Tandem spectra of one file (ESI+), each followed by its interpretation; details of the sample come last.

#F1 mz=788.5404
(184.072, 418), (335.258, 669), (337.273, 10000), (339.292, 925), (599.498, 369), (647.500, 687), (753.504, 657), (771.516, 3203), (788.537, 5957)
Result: Peaks explained: 771.516 C42H76O10P+, 647.500 C36H72O7P+, 337.273 C21H37O3+, 335.258 C21H35O3+. C42H79NO10P+; most likely C42H75O10P as [M+NH4]+. No structure assigned. Class: Glycerophospholipids. Estimated probability 0.97. It comes off at 285 s.

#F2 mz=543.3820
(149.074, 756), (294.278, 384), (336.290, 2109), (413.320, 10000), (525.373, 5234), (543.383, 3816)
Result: Fragments: 525.373 C29H53N2O4S+, 413.320 C23H45N2O2S+, 336.290 C21H38NO2+. C29H55N2O5S+; most likely C29H54N2O5S as [M+H]+. No structure assigned. Class: Fatty Acyls. Estimated probability 0.95. It comes off at 196 s.
Candidates for C29H54N2O5S [M+H]+, with the chance of each: CCCCCCCCC=CCCCCCCCC(=O)SCCNC(=O)CCNC(=O)C(O)C(C)(C)CO (in silico) (17%); other (83%)

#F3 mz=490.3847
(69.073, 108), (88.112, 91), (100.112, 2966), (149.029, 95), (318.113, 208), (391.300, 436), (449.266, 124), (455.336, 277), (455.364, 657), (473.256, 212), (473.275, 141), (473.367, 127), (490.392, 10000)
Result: Not annotated. It comes off at 212 s.

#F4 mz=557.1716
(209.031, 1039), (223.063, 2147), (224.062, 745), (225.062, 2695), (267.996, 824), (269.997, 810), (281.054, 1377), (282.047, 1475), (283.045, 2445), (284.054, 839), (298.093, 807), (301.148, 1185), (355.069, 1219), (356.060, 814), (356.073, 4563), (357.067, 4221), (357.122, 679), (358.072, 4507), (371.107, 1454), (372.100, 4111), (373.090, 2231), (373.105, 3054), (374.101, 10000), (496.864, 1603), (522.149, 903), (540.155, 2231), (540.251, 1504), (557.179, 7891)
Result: Not annotated. It comes off at 182 s.

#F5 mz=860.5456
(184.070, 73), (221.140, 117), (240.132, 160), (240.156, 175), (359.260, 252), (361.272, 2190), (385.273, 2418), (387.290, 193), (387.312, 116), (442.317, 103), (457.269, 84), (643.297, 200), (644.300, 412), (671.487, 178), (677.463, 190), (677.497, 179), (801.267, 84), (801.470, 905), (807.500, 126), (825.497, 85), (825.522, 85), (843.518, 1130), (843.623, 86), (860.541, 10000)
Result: Best ion formula, uncertain: C48H79NO10P+. It comes off at 277 s.

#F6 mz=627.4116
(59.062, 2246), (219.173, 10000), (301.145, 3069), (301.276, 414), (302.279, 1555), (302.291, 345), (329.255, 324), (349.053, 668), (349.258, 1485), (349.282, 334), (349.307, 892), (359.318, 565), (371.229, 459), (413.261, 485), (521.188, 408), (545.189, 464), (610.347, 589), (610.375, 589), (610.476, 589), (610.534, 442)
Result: No annotation. It comes off at 186 s.

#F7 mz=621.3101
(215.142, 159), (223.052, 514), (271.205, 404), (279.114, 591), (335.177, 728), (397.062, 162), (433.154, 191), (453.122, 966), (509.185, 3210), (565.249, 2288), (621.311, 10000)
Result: Fragments: 565.249 C29H43O7P2+, 509.185 C25H35O7P2+, 453.122 C21H27O7P2+, 279.114 C15H20O3P+, 271.205 C19H27O+, 223.052 C11H12O3P+. C33H51O7P2+; most likely C33H50O7P2 as [M+H]+. No structure assigned. Class: Benzene and substituted derivatives. Estimated probability 0.94. It comes off at 274 s.
Candidates for C33H50O7P2 [M+H]+, with the chance of each: CC(C)(C)c1ccc(OP2OCC3(CO2)COP(=O)(Oc2ccc(C(C)(C)C)cc2C(C)(C)C)OC3)c(C(C)(C)C)c1 (30%); CC(C)(C)c1ccc(OP2(=O)OCC3(CO2)COP(=O)(c2ccc(C(C)(C)C)cc2C(C)(C)C)OC3)c(C(C)(C)C)c1 (in silico) (4%); other (66%)

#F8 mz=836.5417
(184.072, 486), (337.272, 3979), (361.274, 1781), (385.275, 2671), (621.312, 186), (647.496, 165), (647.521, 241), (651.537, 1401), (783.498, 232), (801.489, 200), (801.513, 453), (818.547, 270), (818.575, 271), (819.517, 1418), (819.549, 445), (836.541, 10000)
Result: Assigned ions: 385.275 C25H37O3+, 361.274 C23H37O3+, 337.272 C21H37O3+. PS 40:6, C46H78NO10P, [M+H]+; phosphatidylserine by its class-specific fragments. It comes off at 280 s.

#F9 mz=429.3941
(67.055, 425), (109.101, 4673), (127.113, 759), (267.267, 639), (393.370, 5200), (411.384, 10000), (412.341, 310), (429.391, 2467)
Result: Main product ions: 411.384 C26H51O3+, 393.370 C26H49O2+, 267.267 C18H35O+, 109.101 C8H13+. C26H53O4+; most likely C26H52O4 as [M+H]+. No structure assigned. Class: Fatty Acyls. Estimated probability 1.00. It comes off at 273 s.

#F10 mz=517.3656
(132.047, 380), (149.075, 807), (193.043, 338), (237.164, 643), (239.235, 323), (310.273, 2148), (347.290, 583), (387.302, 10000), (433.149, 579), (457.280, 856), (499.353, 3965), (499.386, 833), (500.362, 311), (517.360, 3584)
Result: Main product ions: 499.353 C27H51N2O4S+, 310.273 C19H36NO2+. C27H53N2O5S+; most likely C27H52N2O5S as [M+H]+. No structure assigned. Class: Fatty Acyls. Estimated probability 0.93. It comes off at 182 s.
Candidates for C27H52N2O5S [M+H]+, with the chance of each: CCCCCCCCCCCCCCCC(=O)SCCNC(=O)CCNC(=O)C(O)C(C)(C)CO (in silico) (17%); other (83%)

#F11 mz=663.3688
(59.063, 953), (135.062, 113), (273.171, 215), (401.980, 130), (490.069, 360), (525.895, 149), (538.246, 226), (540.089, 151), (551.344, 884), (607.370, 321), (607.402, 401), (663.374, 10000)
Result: Not annotated. It comes off at 307 s.

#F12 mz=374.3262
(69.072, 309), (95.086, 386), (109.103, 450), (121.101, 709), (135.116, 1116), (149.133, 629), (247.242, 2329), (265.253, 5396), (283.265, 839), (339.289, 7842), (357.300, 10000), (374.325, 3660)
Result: Assigned ions: 357.300 C21H41O4+, 339.289 C21H39O3+, 265.253 C18H33O+. Lipid MG 18:1 (C21H40O4, [M+NH4]+); chains and positions are not fixed. Estimated probability 0.90. It comes off at 175 s.

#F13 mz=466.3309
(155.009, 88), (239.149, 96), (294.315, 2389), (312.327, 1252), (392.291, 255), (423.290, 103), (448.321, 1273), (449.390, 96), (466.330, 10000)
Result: Fragments: 392.291 C20H43NO4P+, 312.327 C20H42NO+, 294.315 C20H40N+. C23H49NO6P+; most likely C23H48NO6P as [M+H]+. No structure assigned. Class: Glycerophospholipids. Estimated probability 0.98. It comes off at 175 s.

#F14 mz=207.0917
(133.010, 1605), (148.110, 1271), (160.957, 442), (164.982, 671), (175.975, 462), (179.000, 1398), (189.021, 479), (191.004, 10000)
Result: Unknown. It comes off at 179 s.

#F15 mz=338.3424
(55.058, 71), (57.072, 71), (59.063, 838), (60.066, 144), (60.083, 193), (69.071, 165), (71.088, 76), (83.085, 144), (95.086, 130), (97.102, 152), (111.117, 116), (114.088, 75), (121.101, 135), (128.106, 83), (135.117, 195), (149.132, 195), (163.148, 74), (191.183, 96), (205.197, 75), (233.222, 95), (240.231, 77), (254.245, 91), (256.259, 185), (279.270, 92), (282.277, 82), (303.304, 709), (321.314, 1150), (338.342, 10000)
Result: Assigned ions: 321.314 C22H41O+, 303.304 C22H39+, 149.132 C11H17+, 135.117 C10H15+. Composition C22H44NO+; not identified further. Class: Fatty Acyls. Estimated probability 1.00. It comes off at 242 s.

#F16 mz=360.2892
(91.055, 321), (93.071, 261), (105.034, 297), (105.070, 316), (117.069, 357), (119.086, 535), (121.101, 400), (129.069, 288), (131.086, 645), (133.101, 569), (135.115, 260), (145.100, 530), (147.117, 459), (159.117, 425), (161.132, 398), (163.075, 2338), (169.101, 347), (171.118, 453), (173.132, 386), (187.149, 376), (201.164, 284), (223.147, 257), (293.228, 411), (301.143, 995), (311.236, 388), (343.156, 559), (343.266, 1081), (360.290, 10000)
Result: Main product ions: 163.075 C10H11O2+, 159.117 C12H15+, 147.117 C11H15+, 145.100 C11H13+, 133.101 C10H13+, 131.086 C10H11+. Composition C23H38NO2+; not identified further. Estimated probability 0.97. It comes off at 227 s.

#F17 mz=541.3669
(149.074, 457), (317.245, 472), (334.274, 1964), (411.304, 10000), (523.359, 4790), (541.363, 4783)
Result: Fragments: 411.304 C23H43N2O2S+, 334.274 C21H36NO2+, 317.245 C21H33O2+, 149.074 C5H13N2OS+. C29H53N2O5S+; most likely C29H52N2O5S as [M+H]+. No structure assigned. Class: Fatty Acyls. Estimated probability 0.93. It comes off at 158 s.
Candidates for C29H52N2O5S [M+H]+, with the chance of each: CCCCCC=CCC=CCCCCCCCC(=O)SCCNC(=O)CCNC(=O)C(O)C(C)(C)CO (in silico) (20%); other (80%)

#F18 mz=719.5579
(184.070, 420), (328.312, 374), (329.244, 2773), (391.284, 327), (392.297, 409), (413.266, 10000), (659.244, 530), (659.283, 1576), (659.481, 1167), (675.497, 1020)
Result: No annotation. It comes off at 196 s.

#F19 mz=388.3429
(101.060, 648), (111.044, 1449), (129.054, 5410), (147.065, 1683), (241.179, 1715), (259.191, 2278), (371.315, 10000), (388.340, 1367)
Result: Fragments: 371.315 C22H43O4+, 259.191 C14H27O4+, 129.054 C6H9O3+. Composition C22H46NO4+; not identified further. Class: Fatty Acyls. Estimated probability 1.00. It comes off at 248 s.

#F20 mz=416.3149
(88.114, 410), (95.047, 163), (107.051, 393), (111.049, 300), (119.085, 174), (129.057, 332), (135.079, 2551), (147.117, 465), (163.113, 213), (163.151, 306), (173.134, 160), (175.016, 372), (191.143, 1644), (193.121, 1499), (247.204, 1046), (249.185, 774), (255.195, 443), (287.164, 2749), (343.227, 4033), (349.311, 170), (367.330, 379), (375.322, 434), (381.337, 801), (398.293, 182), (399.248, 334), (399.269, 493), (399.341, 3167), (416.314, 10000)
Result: Main product ions: 343.227 C22H31O3+, 287.164 C18H23O3+, 135.079 C9H11O+. Composition C26H42NO3+; not identified further. Class: Benzene and substituted derivatives. Estimated probability 0.93. It comes off at 258 s.
Candidates for C26H38O3 [M+NH4]+, with the chance of each: CC(C)(C)c1ccc(OCCCOCCCOc2ccc(C(C)(C)C)cc2)cc1 (in silico) (11%); other (89%)

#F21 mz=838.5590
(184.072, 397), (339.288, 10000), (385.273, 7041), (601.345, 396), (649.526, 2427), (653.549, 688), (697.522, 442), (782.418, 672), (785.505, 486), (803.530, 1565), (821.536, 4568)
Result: Peaks explained: 385.273 C25H37O3+, 339.288 C21H39O3+. Composition C46H81NO10P+; not identified further. Class: Glycerophospholipids. Estimated probability 1.00. It comes off at 306 s.

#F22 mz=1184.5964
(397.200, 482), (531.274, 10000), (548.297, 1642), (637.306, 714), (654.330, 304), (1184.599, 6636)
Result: Unassigned. It comes off at 158 s.

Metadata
Run type: pooled QC
Method: positive mode
Project: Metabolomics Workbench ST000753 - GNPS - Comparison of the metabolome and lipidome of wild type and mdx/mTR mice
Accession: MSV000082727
